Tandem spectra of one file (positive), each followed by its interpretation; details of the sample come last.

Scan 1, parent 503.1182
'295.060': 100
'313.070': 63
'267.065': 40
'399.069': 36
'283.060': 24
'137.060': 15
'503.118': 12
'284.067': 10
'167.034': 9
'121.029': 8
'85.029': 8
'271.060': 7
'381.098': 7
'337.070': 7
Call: Ion C24H23O12+, likely [M+H]+ of C24H22O12; structure open. Collision energy 27.5.
Peak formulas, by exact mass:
85.029: C4H5O2+
121.029: C7H5O2+
137.060: C8H9O2+
167.034: C8H7O4+
267.065: C16H11O4+
283.060: C16H11O5+
295.060: C17H11O5+
313.070: C17H13O6+
337.070: C19H13O6+
381.098: C21H17O7+
503.118: precursor

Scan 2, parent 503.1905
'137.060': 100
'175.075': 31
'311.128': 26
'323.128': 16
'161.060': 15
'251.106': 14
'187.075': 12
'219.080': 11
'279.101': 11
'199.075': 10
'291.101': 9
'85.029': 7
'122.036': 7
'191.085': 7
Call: The ion is C26H31O10+. Collision energy 27.5.
Peak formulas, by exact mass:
85.029: C4H5O2+
137.060: C8H9O2+
161.060: C10H9O2+
175.075: C11H11O2+
187.075: C12H11O2+
191.085: C15H11+
199.075: C13H11O2+
219.080: C16H11O+
251.106: C17H15O2+
279.101: C18H15O3+
311.128: C19H19O4+
323.128: C20H19O4+

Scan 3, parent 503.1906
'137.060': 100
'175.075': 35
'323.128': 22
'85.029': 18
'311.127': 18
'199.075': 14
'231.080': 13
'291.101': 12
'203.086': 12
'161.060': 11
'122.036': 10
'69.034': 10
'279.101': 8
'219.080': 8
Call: The ion is C26H31O10+. Likely class: 2-arylbenzofuran flavonoids. Collision energy 27.5.
Peak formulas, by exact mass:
69.034: C4H5O+
85.029: C4H5O2+
122.036: C7H6O2+•
137.060: C8H9O2+
161.060: C10H9O2+
175.075: C11H11O2+
199.075: C13H11O2+
203.086: C16H11+
219.080: C16H11O+
231.080: C17H11O+
279.101: C18H15O3+
291.101: C19H15O3+
323.128: C20H19O4+

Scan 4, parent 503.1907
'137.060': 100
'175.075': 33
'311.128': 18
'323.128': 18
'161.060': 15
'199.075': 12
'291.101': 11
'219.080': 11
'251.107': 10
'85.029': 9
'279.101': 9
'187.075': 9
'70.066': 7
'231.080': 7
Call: The ion is C26H31O10+. Likely class: 2-arylbenzofuran flavonoids. Collision energy 27.5.
Peak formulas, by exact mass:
85.029: C4H5O2+
137.060: C8H9O2+
161.060: C10H9O2+
175.075: C11H11O2+
187.075: C12H11O2+
199.075: C13H11O2+
219.080: C16H11O+
251.107: C17H15O2+
279.101: C18H15O3+
291.101: C19H15O3+
311.128: C19H19O4+
323.128: C20H19O4+

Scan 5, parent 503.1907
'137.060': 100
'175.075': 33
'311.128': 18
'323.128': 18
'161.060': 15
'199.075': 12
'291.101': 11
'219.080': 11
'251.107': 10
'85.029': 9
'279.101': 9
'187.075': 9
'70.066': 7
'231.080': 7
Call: The ion is C26H31O10+. Likely class: 2-arylbenzofuran flavonoids. Collision energy 27.5.
Peak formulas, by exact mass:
85.029: C4H5O2+
137.060: C8H9O2+
161.060: C10H9O2+
175.075: C11H11O2+
187.075: C12H11O2+
199.075: C13H11O2+
219.080: C16H11O+
251.107: C17H15O2+
279.101: C18H15O3+
291.101: C19H15O3+
311.128: C19H19O4+
323.128: C20H19O4+

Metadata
Organism listed for the study: Passiflora edulis
MS platform: Q Exactive
Dataset: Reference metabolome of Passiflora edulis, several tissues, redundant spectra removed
